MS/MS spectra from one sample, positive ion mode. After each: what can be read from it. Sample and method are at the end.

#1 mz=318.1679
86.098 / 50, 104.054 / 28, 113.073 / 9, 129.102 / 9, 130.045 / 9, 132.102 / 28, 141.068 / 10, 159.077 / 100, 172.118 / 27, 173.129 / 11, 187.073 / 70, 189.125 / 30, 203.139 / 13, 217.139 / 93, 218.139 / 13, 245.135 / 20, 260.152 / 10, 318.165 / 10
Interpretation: Likely formula C13H23N3O6 ([M+H]+, ion C13H24N3O6+). Estimated probability 0.93. Elutes at 1.1 min.
Peaks:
m/z 86.098 C5H12N+
m/z 132.102 C6H14NO2+
m/z 159.077 C6H11N2O3+
m/z 173.129 C8H17N2O2+
m/z 187.073 C7H11N2O4+
m/z 189.125 C8H17N2O3+
m/z 203.139 C9H19N2O3+
m/z 260.152 C12H22NO5+ loss of CH2N2O
m/z 318.165 C13H24N3O6+ precursor

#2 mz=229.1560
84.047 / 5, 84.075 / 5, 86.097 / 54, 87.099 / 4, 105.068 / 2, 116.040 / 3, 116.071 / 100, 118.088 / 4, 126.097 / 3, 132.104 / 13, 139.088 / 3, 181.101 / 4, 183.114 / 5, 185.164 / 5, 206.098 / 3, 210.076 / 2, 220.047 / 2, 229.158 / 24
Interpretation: The ion is C11H21N2O3+. Likely class: Carboxylic acids and derivatives. Possibly formed in the source. Estimated probability 0.99. Elutes at 1.1 min.
Peaks:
m/z 86.097 C5H12N+
m/z 116.071 C5H10NO2+
m/z 183.114 C9H15N2O2+ loss of C2H6O
m/z 229.158 C11H21N2O3+ precursor

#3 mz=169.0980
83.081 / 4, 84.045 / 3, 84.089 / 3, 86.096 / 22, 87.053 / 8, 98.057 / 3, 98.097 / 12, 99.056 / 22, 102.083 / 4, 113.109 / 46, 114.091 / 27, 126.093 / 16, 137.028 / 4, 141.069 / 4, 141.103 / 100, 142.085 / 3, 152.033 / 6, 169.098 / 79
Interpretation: The ion is C8H13N2O2+. Estimated probability 0.99. Elutes at 1.1 min.
Peaks:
m/z 86.096 C5H12N+ loss of C3HNO2
m/z 98.097 C6H12N+ loss of C2HNO2
m/z 99.056 C4H7N2O+ loss of C4H6O
m/z 114.091 C6H12NO+ loss of C2HNO
m/z 141.103 C7H13N2O+ loss of CO
m/z 169.098 C8H13N2O2+ precursor

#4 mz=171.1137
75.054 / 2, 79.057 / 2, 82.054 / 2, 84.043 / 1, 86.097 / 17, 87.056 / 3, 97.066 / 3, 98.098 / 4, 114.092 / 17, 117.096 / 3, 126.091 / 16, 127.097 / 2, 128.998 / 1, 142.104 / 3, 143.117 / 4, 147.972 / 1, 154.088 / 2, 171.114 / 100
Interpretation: Likely formula C8H14N2O2 ([M+H]+, ion C8H15N2O2+). Likely class: Carboxylic acids and derivatives. Estimated probability 0.96. Elutes at 1.1 min.
Chance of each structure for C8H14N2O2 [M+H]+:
3-(2-methylpropyl)piperazine-2,5-dione, CC(C)CC1NC(=O)CNC1=O: 35%
CCC(C)C1NC(=O)CNC1=O: 15%
something else: 50%
Peaks:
m/z 86.097 C5H12N+ loss of C3H3NO2
m/z 87.056 C3H7N2O+ loss of C5H8O
m/z 97.066 C6H9O+ loss of C2H6N2O
m/z 98.098 C6H12N+ loss of C2H3NO2
m/z 114.092 C6H12NO+ loss of C2H3NO
m/z 126.091 C7H12NO+ loss of CH3NO
m/z 171.114 C8H15N2O2+ precursor

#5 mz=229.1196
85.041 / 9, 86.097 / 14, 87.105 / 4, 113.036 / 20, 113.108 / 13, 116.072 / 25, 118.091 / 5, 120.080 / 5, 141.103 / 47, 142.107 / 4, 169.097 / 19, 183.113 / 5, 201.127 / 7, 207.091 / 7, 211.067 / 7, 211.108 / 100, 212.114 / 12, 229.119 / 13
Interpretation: The ion is C10H17N2O4+. Estimated probability 0.91. Elutes at 1.3 min.
Peaks:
m/z 85.041 C3H5N2O+
m/z 86.097 C5H12N+
m/z 113.108 C6H13N2+
m/z 116.072 C5H10NO2+
m/z 141.103 C7H13N2O+ loss of C3H4O3
m/z 169.097 C8H13N2O2+ loss of C2H4O2
m/z 183.113 C9H15N2O2+ loss of CH2O2
m/z 211.108 C10H15N2O3+ loss of H2O
m/z 229.119 C10H17N2O4+ precursor

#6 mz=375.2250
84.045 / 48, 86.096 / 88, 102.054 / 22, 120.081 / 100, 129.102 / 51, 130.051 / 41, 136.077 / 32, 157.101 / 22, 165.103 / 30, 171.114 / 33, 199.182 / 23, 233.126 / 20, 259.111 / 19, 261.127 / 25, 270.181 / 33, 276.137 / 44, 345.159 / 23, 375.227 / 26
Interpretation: Likely formula C16H30N4O6 ([M+H]+, ion C16H31N4O6+). Likely class: Polypeptides. Estimated probability 0.92. Elutes at 1.3 min.
Peaks:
m/z 84.045 C4H6NO+
m/z 86.096 C5H12N+
m/z 120.081 C8H10N+
m/z 130.051 C5H8NO3+
m/z 136.077 C8H10NO+
m/z 157.101 C12H13+
m/z 165.103 C9H13N2O+
m/z 171.114 C8H15N2O2+
m/z 199.182 C11H23N2O+
m/z 233.126 C8H17N4O4+
m/z 270.181 C13H24N3O3+
m/z 276.137 C14H18N3O3+ loss of C2H13NO3
m/z 375.227 C16H31N4O6+ precursor

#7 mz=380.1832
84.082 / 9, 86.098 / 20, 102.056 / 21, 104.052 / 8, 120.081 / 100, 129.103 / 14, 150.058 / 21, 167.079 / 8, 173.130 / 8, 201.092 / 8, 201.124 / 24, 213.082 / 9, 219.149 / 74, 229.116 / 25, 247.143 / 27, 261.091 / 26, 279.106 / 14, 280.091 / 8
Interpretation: Likely formula C18H25N3O6 ([M+H]+, ion C18H26N3O6+). Likely class: Polypeptides. Estimated probability 0.94. Elutes at 1.3 min.
Chance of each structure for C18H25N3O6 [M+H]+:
Phe-Val-Asp, CC(C)C(NC(=O)C(N)Cc1ccccc1)C(=O)NC(CC(=O)O)C(=O)O: 19%
something else: 81%
Peaks:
m/z 84.082 C5H10N+
m/z 86.098 C5H12N+
m/z 102.056 C4H8NO2+
m/z 120.081 C8H10N+
m/z 129.103 C6H13N2O+
m/z 173.130 C8H17N2O2+
m/z 201.092 C13H13O2+
m/z 201.124 C9H17N2O3+
m/z 219.149 C13H19N2O+
m/z 261.091 C16H11N3O+•

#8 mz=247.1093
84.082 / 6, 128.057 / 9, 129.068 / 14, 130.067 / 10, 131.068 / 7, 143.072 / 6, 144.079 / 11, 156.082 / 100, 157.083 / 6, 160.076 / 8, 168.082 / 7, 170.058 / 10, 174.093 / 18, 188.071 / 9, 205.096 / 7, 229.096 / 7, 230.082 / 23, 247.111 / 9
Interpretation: Likely formula C13H14N2O3 ([M+H]+, ion C13H15N2O3+). Estimated probability 0.91. Elutes at 1.4 min.
Chance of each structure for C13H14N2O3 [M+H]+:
O=C(O)C1Cc2c([nH]c3ccccc23)C(CO)N1: 43%
2-amino-5-(1H-indol-3-yl)-4-oxopentanoic acid, NC(CC(=O)Cc1c[nH]c2ccccc12)C(=O)O: 4%
something else: 53%
Peaks:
m/z 84.082 C5H10N+
m/z 143.072 C7H11O3+
m/z 156.082 C11H10N+ loss of C2H5NO3
m/z 160.076 C10H10NO+ loss of C3H5NO2
m/z 168.082 C12H10N+ loss of CH5NO3
m/z 188.071 C11H10NO2+ loss of C2H5NO
m/z 230.082 C13H12NO3+ loss of NH3
m/z 247.111 C13H15N2O3+ precursor

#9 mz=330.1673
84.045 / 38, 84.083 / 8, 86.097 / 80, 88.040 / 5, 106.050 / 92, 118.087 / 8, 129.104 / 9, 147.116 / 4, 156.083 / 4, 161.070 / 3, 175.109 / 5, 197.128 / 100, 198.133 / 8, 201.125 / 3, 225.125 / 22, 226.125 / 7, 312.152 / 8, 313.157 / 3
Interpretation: The ion is C14H24N3O6+. Likely class: Carboxylic acids and derivatives. Estimated probability 1.00. Elutes at 1.5 min.
Chance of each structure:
Glu-Leu-Ser, CC(C)CC(NC(=O)C(N)CCC(=O)O)C(=O)NC(CO)C(=O)O as [M+H-H2O]+: 12%
CC(C)CC(NC(=O)C1CCC(=O)N1)C(=O)NC(CO)C(=O)O as [M+H]+ (in silico): 7%
Glu-Ile-Ser, CCC(C)C(NC(=O)C(N)CCC(=O)O)C(=O)NC(CO)C(=O)O as [M+H-H2O]+: 4%
something else: 77%
Peaks:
m/z 84.045 C4H6NO+
m/z 86.097 C5H12N+
m/z 88.040 C3H6NO2+
m/z 106.050 C3H8NO3+
m/z 118.087 C5H12NO2+
m/z 129.104 C6H13N2O+
m/z 175.109 C7H15N2O3+
m/z 197.128 C10H17N2O2+
m/z 225.125 C11H17N2O3+

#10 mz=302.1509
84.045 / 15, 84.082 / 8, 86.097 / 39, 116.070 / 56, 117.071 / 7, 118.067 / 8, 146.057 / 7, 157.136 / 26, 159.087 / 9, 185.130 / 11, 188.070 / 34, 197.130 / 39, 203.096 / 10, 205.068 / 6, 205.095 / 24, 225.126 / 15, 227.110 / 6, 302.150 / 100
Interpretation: Likely formula C16H19N3O3 ([M+H]+, ion C16H20N3O3+). Likely class: Carboxylic acids and derivatives. Estimated probability 0.92. Elutes at 2.0 min.
Chance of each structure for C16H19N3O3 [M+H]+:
prolyltryptophan, O=C(O)C(Cc1c[nH]c2ccccc12)NC(=O)C1CCCN1: 47%
trp-pro, NC(Cc1c[nH]c2ccccc12)C(=O)N1CCCC1C(=O)O: 6%
something else: 47%
Peaks:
m/z 84.045 C4H6NO+
m/z 86.097 C5H12N+
m/z 116.070 C5H10NO2+
m/z 146.057 C4H8N3O3+
m/z 197.130 C10H17N2O2+
m/z 203.096 C12H13NO2+•
m/z 225.126 C11H17N2O3+ loss of C5H3N
m/z 302.150 C16H20N3O3+ precursor

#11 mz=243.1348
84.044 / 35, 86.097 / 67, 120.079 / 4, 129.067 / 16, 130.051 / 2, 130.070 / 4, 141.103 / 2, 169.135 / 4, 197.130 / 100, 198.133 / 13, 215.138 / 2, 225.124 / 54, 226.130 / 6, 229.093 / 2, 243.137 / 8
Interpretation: The ion is C11H19N2O4+. Estimated probability 1.00. Elutes at 2.0 min.
Peaks:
m/z 84.044 C4H6NO+
m/z 86.097 C5H12N+
m/z 129.067 C5H9N2O2+
m/z 197.130 C10H17N2O2+ loss of CH2O2
m/z 225.124 C11H17N2O3+ loss of H2O
m/z 243.137 C11H19N2O4+ precursor

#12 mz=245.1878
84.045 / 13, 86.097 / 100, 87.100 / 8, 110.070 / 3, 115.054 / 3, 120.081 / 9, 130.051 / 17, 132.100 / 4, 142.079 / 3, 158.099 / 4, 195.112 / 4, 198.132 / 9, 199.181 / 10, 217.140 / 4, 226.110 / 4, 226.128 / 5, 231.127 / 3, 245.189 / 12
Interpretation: Likely formula C12H24N2O3 ([M+H]+, ion C12H25N2O3+). Likely class: Carboxylic acids and derivatives. Estimated probability 0.90. Elutes at 2.2 min.
Chance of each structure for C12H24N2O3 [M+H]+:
Leucylleucine, CC(C)CC(N)C(=O)NC(CC(C)C)C(=O)O: 22%
H-Leu-Ile-OH, CCC(C)C(NC(=O)C(N)CC(C)C)C(=O)O: 11%
H-Ile-Leu-OH, CCC(C)C(N)C(=O)NC(CC(C)C)C(=O)O: 5%
something else: 62%
Peaks:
m/z 84.045 C4H6NO+
m/z 86.097 C5H12N+
m/z 120.081 C8H10N+
m/z 130.051 C5H8NO3+
m/z 199.181 C11H23N2O+ loss of CH2O2
m/z 245.189 C12H25N2O3+ precursor

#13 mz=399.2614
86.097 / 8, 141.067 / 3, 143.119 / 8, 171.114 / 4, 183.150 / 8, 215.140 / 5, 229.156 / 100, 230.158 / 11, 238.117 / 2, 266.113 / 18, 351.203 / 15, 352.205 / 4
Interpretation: Likely formula C19H34N4O5 ([M+H]+, ion C19H35N4O5+). Likely class: Polypeptides. Estimated probability 1.00. Elutes at 2.4 min.
Chance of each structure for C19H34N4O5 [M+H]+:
CCC(C)C(NC(=O)C1CCCN1C(=O)C(NC(=O)C(C)N)C(C)C)C(=O)O: 10%
something else: 90%
Peaks:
m/z 86.097 C5H12N+
m/z 143.119 C7H15N2O+
m/z 171.114 C8H15N2O2+
m/z 183.150 C10H19N2O+
m/z 215.140 C10H19N2O3+
m/z 229.156 C11H21N2O3+
m/z 351.203 C17H27N4O4+ loss of C2H8O

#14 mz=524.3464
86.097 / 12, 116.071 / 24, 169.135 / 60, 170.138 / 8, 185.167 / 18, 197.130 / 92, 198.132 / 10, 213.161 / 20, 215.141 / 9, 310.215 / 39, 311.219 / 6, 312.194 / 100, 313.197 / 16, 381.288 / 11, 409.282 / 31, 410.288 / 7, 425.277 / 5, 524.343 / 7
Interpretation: Likely formula C26H45N5O6 ([M+H]+, ion C26H46N5O6+). Estimated probability 0.97. Elutes at 2.6 min.
Chance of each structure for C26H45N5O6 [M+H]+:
CC(C)CC(NC(=O)C(N)C(C)C)C(=O)N1CCCC1C(=O)NC(C(=O)N1CCCC1C(=O)O)C(C)C: 45%
CCC(C)C(NC(=O)C(N)C(C)C)C(=O)N1CCCC1C(=O)NC(C(=O)N1CCCC1C(=O)O)C(C)C (in silico): 5%
something else: 50%
Peaks:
m/z 86.097 C5H12N+
m/z 116.071 C5H10NO2+
m/z 169.135 C9H17N2O+
m/z 197.130 C10H17N2O2+
m/z 213.161 C11H21N2O2+
m/z 215.141 C10H19N2O3+
m/z 312.194 C15H26N3O4+
m/z 381.288 C20H37N4O3+
m/z 409.282 C21H37N4O4+
m/z 425.277 C21H37N4O5+ loss of C5H9NO
m/z 524.343 C26H46N5O6+ precursor

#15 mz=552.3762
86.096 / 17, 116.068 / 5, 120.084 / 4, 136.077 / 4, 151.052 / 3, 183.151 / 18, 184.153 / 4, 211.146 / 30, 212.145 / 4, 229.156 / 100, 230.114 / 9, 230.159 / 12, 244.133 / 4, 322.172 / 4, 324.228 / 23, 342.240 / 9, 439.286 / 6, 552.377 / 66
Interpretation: Likely formula C28H49N5O6 ([M+H]+, ion C28H50N5O6+). Estimated probability 0.96. Elutes at 2.8 min.
Chance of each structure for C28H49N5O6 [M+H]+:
CCC(C)C(N)C(=O)N1CCCC1C(=O)NC(C(=O)N1CCCC1C(=O)NC(C(=O)O)C(C)CC)C(C)CC (in silico): 10%
CC(C)CC(N)C(=O)N1CCCC1C(=O)NC(CC(C)C)C(=O)N1CCCC1C(=O)NC(CC(C)C)C(=O)O: 4%
something else: 86%
Peaks:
m/z 86.096 C5H12N+
m/z 211.146 C11H19N2O2+
m/z 229.156 C11H21N2O3+
m/z 230.114 C9H16N3O4+
m/z 324.228 C17H30N3O3+
m/z 342.240 C17H32N3O4+
m/z 552.377 C28H50N5O6+ precursor

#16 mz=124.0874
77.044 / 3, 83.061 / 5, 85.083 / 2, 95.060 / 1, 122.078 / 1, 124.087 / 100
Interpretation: The ion is C6H10N3+. Estimated probability 1.00. Elutes at 6.7 min.
Peaks:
m/z 83.061 C4H7N2+ loss of C2H3N
m/z 95.060 C5H7N2+ loss of CH3N
m/z 124.087 C6H10N3+ precursor

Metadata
Instrument: maXis 4G
Study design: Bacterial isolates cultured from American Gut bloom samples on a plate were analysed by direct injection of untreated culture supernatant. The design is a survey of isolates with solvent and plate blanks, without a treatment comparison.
This injection: run type: blank; method: direct injection, maXis 4G
Study: AMG Bloom Attack untreated supernatant
MassIVE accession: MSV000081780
